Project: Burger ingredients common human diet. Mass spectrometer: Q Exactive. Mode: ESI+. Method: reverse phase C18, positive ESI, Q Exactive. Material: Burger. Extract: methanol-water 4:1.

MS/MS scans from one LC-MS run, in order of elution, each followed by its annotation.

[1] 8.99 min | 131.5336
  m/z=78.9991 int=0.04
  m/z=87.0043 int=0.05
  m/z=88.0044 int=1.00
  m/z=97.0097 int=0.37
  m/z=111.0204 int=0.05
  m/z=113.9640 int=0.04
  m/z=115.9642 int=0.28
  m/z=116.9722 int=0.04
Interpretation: Unknown.

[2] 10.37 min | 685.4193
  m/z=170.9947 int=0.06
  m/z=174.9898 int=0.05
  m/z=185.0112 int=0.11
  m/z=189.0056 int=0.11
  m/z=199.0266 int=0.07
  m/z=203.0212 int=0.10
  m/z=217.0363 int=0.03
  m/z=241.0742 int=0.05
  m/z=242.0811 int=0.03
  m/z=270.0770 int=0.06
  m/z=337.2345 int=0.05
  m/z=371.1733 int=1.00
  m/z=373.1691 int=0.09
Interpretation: No annotation.

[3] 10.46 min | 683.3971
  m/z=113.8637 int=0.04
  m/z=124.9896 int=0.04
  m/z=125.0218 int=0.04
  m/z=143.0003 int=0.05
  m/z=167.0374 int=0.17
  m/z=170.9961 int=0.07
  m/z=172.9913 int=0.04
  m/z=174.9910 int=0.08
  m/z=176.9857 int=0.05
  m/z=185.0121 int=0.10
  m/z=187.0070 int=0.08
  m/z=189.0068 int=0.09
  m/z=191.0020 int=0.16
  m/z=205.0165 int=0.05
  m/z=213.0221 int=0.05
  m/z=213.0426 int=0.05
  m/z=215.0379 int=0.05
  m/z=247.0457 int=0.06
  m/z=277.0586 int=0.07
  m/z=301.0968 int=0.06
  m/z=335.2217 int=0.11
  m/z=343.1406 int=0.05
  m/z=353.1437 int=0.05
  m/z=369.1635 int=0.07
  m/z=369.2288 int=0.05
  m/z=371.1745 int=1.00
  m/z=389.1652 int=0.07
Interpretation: No annotation.

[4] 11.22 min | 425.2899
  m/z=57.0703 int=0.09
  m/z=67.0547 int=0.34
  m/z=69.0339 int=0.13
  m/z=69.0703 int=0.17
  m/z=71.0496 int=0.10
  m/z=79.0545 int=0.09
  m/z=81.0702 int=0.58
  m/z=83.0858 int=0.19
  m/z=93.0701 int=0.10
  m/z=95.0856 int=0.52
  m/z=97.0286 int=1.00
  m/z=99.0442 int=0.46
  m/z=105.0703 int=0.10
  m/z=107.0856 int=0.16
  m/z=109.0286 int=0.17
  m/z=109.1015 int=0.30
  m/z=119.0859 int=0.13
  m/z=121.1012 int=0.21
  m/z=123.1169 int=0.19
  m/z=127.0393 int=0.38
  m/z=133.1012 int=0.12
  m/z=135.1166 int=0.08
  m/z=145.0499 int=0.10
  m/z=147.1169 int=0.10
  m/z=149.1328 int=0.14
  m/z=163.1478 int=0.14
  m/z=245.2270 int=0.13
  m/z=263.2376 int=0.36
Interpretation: The ion is C24H41O6+. Estimated probability 1.00.
Peak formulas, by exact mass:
- 263.2376 = C18H31O+
- 245.2270 = C18H29+
- 163.1478 = C12H19+
- 149.1328 = C11H17+
- 147.1169 = C11H15+
- 145.0499 = C6H9O4+
- 135.1166 = C10H15+
- 133.1012 = C10H13+
- 127.0393 = C6H7O3+
- 123.1169 = C9H15+
- 121.1012 = C9H13+
- 119.0859 = C9H11+
- 109.1015 = C8H13+
- 109.0286 = C6H5O2+
- 107.0856 = C8H11+
- 105.0703 = C8H9+
- 99.0442 = C5H7O2+
- 97.0286 = C5H5O2+
- 95.0856 = C7H11+
- 93.0701 = C7H9+
- 83.0858 = C6H11+
- 81.0702 = C6H9+
- 79.0545 = C6H7+
- 71.0496 = C4H7O+
- 69.0703 = C5H9+
- 69.0339 = C4H5O+
- 67.0547 = C5H7+
- 57.0703 = C4H9+
